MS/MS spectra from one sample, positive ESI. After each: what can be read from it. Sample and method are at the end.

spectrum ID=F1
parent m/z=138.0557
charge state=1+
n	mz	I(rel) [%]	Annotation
1	51.023	44	C4H3+ (loss of C3H5NO2)
2	52.018	11	C3H2N+ (loss of C4H6O2)
3	52.031	66
4	52.943	11
5	53.038	7	C4H5+ (loss of C3H3NO2)
6	53.938	3
7	55.021	13
8	55.056	16
9	55.935	89
10	59.953	6
11	60.987	80
12	65.040	100	C5H5+ (loss of C2H3NO2)
13	66.034	74	C4H4N+ (loss of C3H4O2)
14	66.046	38
15	67.042	27
16	67.052	26
17	71.080	14
18	77.024	27
19	78.034	79	C5H4N+ (loss of C2H4O2)
20	79.041	51
21	80.048	61	C5H6N+ (loss of C2H2O2)
22	81.053	24
23	81.939	7
24	92.050	61	C6H6N+ (loss of CH2O2)
25	93.059	19
26	95.068	8
27	98.945	18
28	105.945	39
$$$$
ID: The ion is C7H8NO2+. (p = 1.00). It comes off at 3 s.

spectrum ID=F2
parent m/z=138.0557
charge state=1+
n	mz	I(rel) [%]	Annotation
1	50.014	15
2	51.022	24	C4H3+ (loss of C3H5NO2)
3	52.031	16
4	53.038	48	C4H5+ (loss of C3H3NO2)
5	55.934	50
6	58.950	16
7	60.985	77
8	62.981	22
9	65.039	100	C5H5+ (loss of C2H3NO2)
10	66.034	12	C4H4N+ (loss of C3H4O2)
11	66.045	38
12	68.048	10
13	68.995	10
14	70.031	11
15	72.936	14
16	77.026	13
17	78.035	32	C5H4N+ (loss of C2H4O2)
18	79.041	68
19	80.050	3
20	81.938	47
21	92.049	24	C6H6N+ (loss of CH2O2)
22	93.057	29
23	94.064	33	C6H8N+ (loss of CO2)
24	106.946	9
25	123.046	10
$$$$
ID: The ion is C7H8NO2+. Class: Pyridines and derivatives. (p = 1.00). It comes off at 3 s.

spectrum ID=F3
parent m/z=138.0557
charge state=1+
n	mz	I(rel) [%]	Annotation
1	51.022	15	C4H3+ (loss of C3H5NO2)
2	52.032	41
3	52.950	13
4	53.020	15
5	53.038	100	C4H5+ (loss of C3H3NO2)
6	55.934	79
7	60.986	76
8	62.983	13
9	65.038	85	C5H5+ (loss of C2H3NO2)
10	66.034	29	C4H4N+ (loss of C3H4O2)
11	66.047	12
12	67.039	26
13	67.055	12	C5H7+ (loss of C2HNO2)
14	72.940	10
15	75.954	12
16	76.964	22
17	77.023	3
18	78.034	73	C5H4N+ (loss of C2H4O2)
19	78.959	8
20	79.041	48
21	80.046	10
22	81.937	16
23	92.050	56	C6H6N+ (loss of CH2O2)
24	93.061	21
25	94.062	19
26	102.043	10
27	106.950	21
28	120.954	5
$$$$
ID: The ion is C7H8NO2+. (p = 1.00). It comes off at 4 s.

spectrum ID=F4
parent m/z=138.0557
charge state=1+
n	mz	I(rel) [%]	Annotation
1	50.014	20
2	51.022	9	C4H3+ (loss of C3H5NO2)
3	51.940	5
4	52.030	70
5	52.947	17
6	53.038	40	C4H5+ (loss of C3H3NO2)
7	54.039	8
8	55.933	80
9	56.021	2
10	56.934	11
11	58.934	16
12	60.986	58
13	61.009	12
14	65.040	51	C5H5+ (loss of C2H3NO2)
15	66.043	22
16	67.042	14
17	78.034	60	C5H4N+ (loss of C2H4O2)
18	79.041	100
19	80.047	10
20	81.937	17
21	82.064	13	C5H8N+ (loss of C2O2)
22	92.058	16
23	93.058	29
24	94.064	17	C6H8N+ (loss of CO2)
25	95.920	6
26	96.073	14
27	120.078	10
28	121.950	9
$$$$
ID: The ion is C7H8NO2+. (p = 0.90). It comes off at 8 s.

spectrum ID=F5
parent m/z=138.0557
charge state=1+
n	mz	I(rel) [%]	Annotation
1	51.023	31	C4H3+ (loss of C3H5NO2)
2	51.937	9
3	52.030	41
4	53.037	38	C4H5+ (loss of C3H3NO2)
5	53.941	2
6	55.934	34
7	56.941	2
8	56.965	6
9	60.950	10
10	60.987	59
11	62.988	22
12	65.040	66	C5H5+ (loss of C2H3NO2)
13	66.033	26	C4H4N+ (loss of C3H4O2)
14	67.041	34
15	68.051	9
16	68.964	8
17	78.003	3
18	78.036	27
19	79.041	100
20	80.050	13	C5H6N+ (loss of C2H2O2)
21	81.937	19
22	91.922	4
23	92.049	25	C6H6N+ (loss of CH2O2)
24	93.057	23
25	94.070	5
26	94.090	3
$$$$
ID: The ion is C7H8NO2+. Class: Pyridines and derivatives. (p = 1.00). It comes off at 9 s.

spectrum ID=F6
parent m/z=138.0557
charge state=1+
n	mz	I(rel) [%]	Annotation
1	50.017	3
2	51.027	6
3	52.032	21
4	53.039	45	C4H5+ (loss of C3H3NO2)
5	55.028	6
6	55.934	69
7	60.948	16
8	60.988	58
9	61.952	16
10	65.039	100	C5H5+ (loss of C2H3NO2)
11	66.045	34
12	67.056	5	C5H7+ (loss of C2HNO2)
13	78.035	41	C5H4N+ (loss of C2H4O2)
14	79.042	73
15	81.937	61
16	82.068	12
17	92.050	96	C6H6N+ (loss of CH2O2)
18	93.056	16
19	94.068	38
20	108.082	4
$$$$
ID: The ion is C7H8NO2+. Class: Pyridines and derivatives. (p = 1.00). It comes off at 12 s.

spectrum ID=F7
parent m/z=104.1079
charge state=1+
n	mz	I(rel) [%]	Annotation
1	56.051	5
2	58.065	100	C3H8N+ (loss of C2H6O)
3	59.069	11
4	60.079	10	C3H10N+ (loss of C2H4O)
$$$$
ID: The ion is C5H14NO+. Class: Organonitrogen compounds. (p = 1.00). It comes off at 16 s.

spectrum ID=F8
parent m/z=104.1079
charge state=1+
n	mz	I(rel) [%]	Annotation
1	58.066	100	C3H8N+ (loss of C2H6O)
2	59.065	14
3	60.081	6	C3H10N+ (loss of C2H4O)
4	74.921	16
5	91.927	6
$$$$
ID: The ion is C5H14NO+. Class: Organonitrogen compounds. (p = 1.00). It comes off at 18 s.

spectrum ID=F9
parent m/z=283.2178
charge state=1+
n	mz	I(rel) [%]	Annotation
1	77.038	4	C6H5+
2	79.053	10	C6H7+
3	80.049	5	C5H6N+
4	93.056	2
5	94.064	17	C6H8N+
6	95.066	2
7	103.054	13	C8H7+
8	105.070	100	C8H9+
9	106.074	7
10	107.061	8	C6H7N2+
11	108.042	2
12	108.078	9
13	121.076	3
14	151.135	3
15	164.145	5
16	193.043	2
17	198.127	5	C14H16N+ (loss of C5H11N)
$$$$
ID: The ion is C19H27N2+. (p = 0.99). It comes off at 68 s.

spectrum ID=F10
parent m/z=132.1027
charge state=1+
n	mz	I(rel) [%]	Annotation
1	50.013	3
2	51.022	9	C4H3+ (loss of C2H11NO2)
3	55.934	7
4	58.065	100	C3H8N+ (loss of C3H6O2)
5	59.073	11
6	60.078	5
7	63.997	5
8	72.936	2
9	77.038	18
10	91.053	4
11	104.047	4
12	130.063	3
$$$$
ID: The ion is C6H14NO2+. Class: Carboxylic acids and derivatives. (p = 1.00). It comes off at 77 s.

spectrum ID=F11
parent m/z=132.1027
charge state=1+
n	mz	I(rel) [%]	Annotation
1	53.038	5	C4H5+ (loss of C2H9NO2)
2	54.947	3
3	55.019	3
4	56.048	2
5	56.964	2
6	58.065	100	C3H8N+ (loss of C3H6O2)
7	59.074	4
8	60.071	2
9	64.022	3
10	65.038	15	C5H5+ (loss of CH9NO2)
11	67.053	4
12	70.988	3
13	72.086	3
14	77.036	17
15	79.041	4
16	80.049	3
17	89.038	4
18	90.033	4
19	91.052	3
20	92.048	5
21	93.056	6
22	117.044	4
$$$$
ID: The ion is C6H14NO2+. (p = 1.00). It comes off at 92 s.
Possible structures (probability): (3-hydroxy-2-oxopropyl)-trimethylazanium, C[N+](C)(C)CC(=O)CO as [M]+ (0.05); Alanine betaine, CC(C(=O)[O-])[N+](C)(C)C as [M]+ (0.05); (2-methoxy-2-oxoethyl)-trimethylazanium, COC(=O)C[N+](C)(C)C as [M]+ (0.03); not listed (0.87)

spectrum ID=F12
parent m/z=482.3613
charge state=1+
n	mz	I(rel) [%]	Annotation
1	57.071	9	C4H9+
2	60.082	11	C3H10N+
3	61.087	2
4	71.073	2
5	71.085	5	C5H11+
6	75.044	3	C3H7O2+
7	86.097	38	C5H12N+
8	93.070	2
9	98.023	2
10	104.107	100	C5H14NO+
11	105.110	9
12	114.107	3
13	120.090	2
14	125.001	24
15	166.068	5
16	174.090	4
17	184.072	38	C5H15NO4P+
18	185.075	2
19	191.179	2
20	192.098	4
21	197.118	6
22	205.144	4
23	208.090	3
24	221.096	2
25	237.167	2
26	278.170	4
27	412.276	3
28	482.363	5	precursor
$$$$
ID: Level 3: C24H52NO6P | [M+H]+ | LPC O-16:0 or isomer. Belongs to ether lysophosphatidylcholine. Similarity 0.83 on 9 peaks. It comes off at 233 s.

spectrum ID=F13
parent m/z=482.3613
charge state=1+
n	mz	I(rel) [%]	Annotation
1	57.073	3
2	60.080	26	C3H10N+
3	71.073	5
4	71.084	3	C5H11+
5	72.079	6
6	75.043	4	C3H7O2+
7	86.096	79	C5H12N+
8	87.099	2
9	93.067	4
10	95.063	2
11	104.107	100	C5H14NO+
12	105.111	13
13	114.101	7
14	125.001	33	C2H6O4P+
15	133.102	3
16	158.140	5
17	159.071	4
18	166.063	8
19	183.114	3
20	184.074	33
21	198.105	3
22	205.136	4
23	278.168	3
24	334.216	3
25	341.224	3
26	381.049	2
27	412.282	2
28	482.361	3	precursor
$$$$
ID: Level 3: C24H52NO6P | [M+H]+ | LPC O-16:0 or isomer. Belongs to ether lysophosphatidylcholine. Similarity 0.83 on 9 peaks. It comes off at 235 s.

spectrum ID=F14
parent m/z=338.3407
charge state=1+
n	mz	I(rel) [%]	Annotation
1	55.054	100	C4H7+
2	56.058	5
3	57.069	79	C4H9+
4	58.065	15	C3H8N+
5	67.055	19	C5H7+
6	69.071	99	C5H9+
7	71.084	5	C5H11+
8	72.087	9
9	79.055	23	C6H7+
10	81.068	36	C6H9+
11	82.076	4
12	83.055	5
13	83.086	23	C6H11+
14	84.088	10
15	86.098	13
16	93.070	7	C7H9+
17	95.009	12
18	95.087	27
19	96.084	9
20	97.065	38	C6H9O+
21	97.100	11	C7H13+
22	110.101	5
23	111.079	19	C7H11O+
24	114.091	14	C6H12NO+
25	120.084	5
26	135.119	8
27	138.095	6
28	201.081	4
$$$$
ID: C22H44NO+; most likely C22H43NO as [M+H]+. No structure assigned. Class: Fatty Acyls. (p = 0.92). It comes off at 293 s.

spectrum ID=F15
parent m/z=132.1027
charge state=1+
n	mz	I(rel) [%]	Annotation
1	56.053	4
2	58.065	100	C3H8N+ (loss of C3H6O2)
3	59.073	11
4	65.039	14	C5H5+ (loss of CH9NO2)
5	66.041	15
6	77.036	6
7	81.068	4
8	89.039	10
9	91.053	5
10	93.053	7
$$$$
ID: The ion is C6H14NO2+. (p = 1.00). It comes off at 297 s.
Possible structures (probability): Alanine betaine, CC(C(=O)[O-])[N+](C)(C)C as [M+H]+ (0.14); (2-methoxy-2-oxoethyl)-trimethylazanium, COC(=O)C[N+](C)(C)C as [M]+ (0.06); Beta-alanine betaine, C[N+](C)(C)CCC(=O)[O-] as [M+H]+ (0.05); (3-hydroxy-2-oxopropyl)-trimethylazanium, C[N+](C)(C)CC(=O)CO as [M]+ (0.03); not listed (0.72)

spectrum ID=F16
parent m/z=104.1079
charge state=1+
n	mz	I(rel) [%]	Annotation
1	51.022	11
2	52.031	21
3	58.066	100	C3H8N+ (loss of C2H6O)
4	60.080	27	C3H10N+ (loss of C2H4O)
5	65.042	9
6	74.920	13
$$$$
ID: The ion is C5H14NO+. Class: Organonitrogen compounds. (p = 1.00). It comes off at 317 s.

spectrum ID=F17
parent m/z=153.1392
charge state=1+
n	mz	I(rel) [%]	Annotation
1	55.054	38	C4H7+ (loss of C5H10N2)
2	58.065	13	C3H8N+ (loss of C6H9N)
3	68.048	33	C4H6N+ (loss of C5H11N)
4	69.071	70	C5H9+ (loss of C4H8N2)
5	70.061	15
6	79.055	13	C6H7+ (loss of C3H10N2)
7	81.057	11
8	83.059	27	C4H7N2+ (loss of C5H10)
9	84.068	79
10	94.069	13
11	95.066	4
12	96.080	100	C6H10N+ (loss of C3H7N)
13	97.076	44	C5H9N2+ (loss of C4H8)
14	98.087	39
15	109.074	12
16	110.100	4
17	111.090	64	C6H11N2+ (loss of C3H6)
18	112.096	13
19	123.090	6
20	125.107	15	C7H13N2+ (loss of C2H4)
21	126.111	7
22	137.105	16
23	153.143	41
$$$$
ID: The ion is C9H17N2+. (p = 0.92). It comes off at 317 s.

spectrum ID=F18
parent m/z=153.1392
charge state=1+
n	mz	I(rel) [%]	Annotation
1	54.035	28	C3H4N+ (loss of C6H13N)
2	55.037	27
3	55.055	100	C4H7+ (loss of C5H10N2)
4	57.047	17
5	57.057	31
6	58.065	9	C3H8N+ (loss of C6H9N)
7	68.047	24
8	69.070	58	C5H9+ (loss of C4H8N2)
9	70.055	7
10	70.064	31	C4H8N+ (loss of C5H9N)
11	79.055	17	C6H7+ (loss of C3H10N2)
12	83.060	51	C4H7N2+ (loss of C5H10)
13	84.067	27
14	84.078	12
15	96.081	41	C6H10N+ (loss of C3H7N)
16	98.085	67
17	109.081	24
18	111.092	80	C6H11N2+ (loss of C3H6)
19	115.061	2
20	125.104	9
21	153.140	43
$$$$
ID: The ion is C9H17N2+. Class: Azepanes. (p = 1.00). It comes off at 318 s.

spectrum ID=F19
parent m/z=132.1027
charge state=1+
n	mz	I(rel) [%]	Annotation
1	55.015	32
2	56.051	14	C3H6N+ (loss of C3H8O2)
3	58.065	100	C3H8N+ (loss of C3H6O2)
4	59.070	24
5	62.929	2
6	64.925	17
7	78.047	16
8	90.951	2
$$$$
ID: The ion is C6H14NO2+. (p = 1.00). It comes off at 321 s.

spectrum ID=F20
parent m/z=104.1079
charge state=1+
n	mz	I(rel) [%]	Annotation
1	50.013	10
2	52.029	5
3	58.064	100	C3H8N+ (loss of C2H6O)
4	60.079	18
5	74.923	3
$$$$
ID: The ion is C5H14NO+. Class: Organonitrogen compounds. (p = 1.00). It comes off at 324 s.

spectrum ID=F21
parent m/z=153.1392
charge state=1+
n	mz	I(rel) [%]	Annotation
1	53.039	7
2	54.035	23	C3H4N+ (loss of C6H13N)
3	55.054	100	C4H7+ (loss of C5H10N2)
4	58.066	32
5	67.055	10
6	68.048	8	C4H6N+ (loss of C5H11N)
7	69.068	42
8	79.054	15	C6H7+ (loss of C3H10N2)
9	81.057	27
10	84.069	30
11	96.080	77	C6H10N+ (loss of C3H7N)
12	97.087	16
13	98.084	59
14	109.076	23	C6H9N2+ (loss of C3H8)
15	111.092	58	C6H11N2+ (loss of C3H6)
16	112.098	23
17	123.093	11	C7H11N2+ (loss of C2H6)
18	125.108	4	C7H13N2+ (loss of C2H4)
19	128.941	19
20	153.139	34	precursor
$$$$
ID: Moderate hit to 1,8-Diazabicyclo[5.4.0]undec-7-ene, C1CCC2=NCCCN2CC1; C9H16N2 as [M+H]+. The formula is firmer than the structure. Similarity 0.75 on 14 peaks. It comes off at 326 s.

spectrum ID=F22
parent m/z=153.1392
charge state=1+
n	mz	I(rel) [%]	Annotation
1	54.032	4
2	55.030	13	C2H3N2+ (loss of C7H14)
3	55.043	26
4	55.055	100	C4H7+ (loss of C5H10N2)
5	57.055	46
6	67.054	13	C5H7+ (loss of C4H10N2)
7	68.051	21
8	69.071	70	C5H9+ (loss of C4H8N2)
9	77.036	37
10	80.048	18	C5H6N+ (loss of C4H11N)
11	81.060	28
12	83.057	11
13	83.066	6
14	95.056	6
15	96.081	25	C6H10N+ (loss of C3H7N)
16	98.083	65
17	107.067	13
18	111.091	21	C6H11N2+ (loss of C3H6)
19	112.101	10
20	125.108	32	C7H13N2+ (loss of C2H4)
21	138.113	13
22	153.139	33	precursor
$$$$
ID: The ion is C9H17N2+. (p = 0.96). It comes off at 327 s.

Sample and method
Source given for the study: Marine sponges, algae and tunicates
Study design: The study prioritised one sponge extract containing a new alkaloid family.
Run details: material: marine sponge n-BuOH extract; method: UPLC-QTOF MS/MS, Agilent 6545; extract: n-BuOH partition of EtOH extract
Data set: Marine Specimens Lab
MassIVE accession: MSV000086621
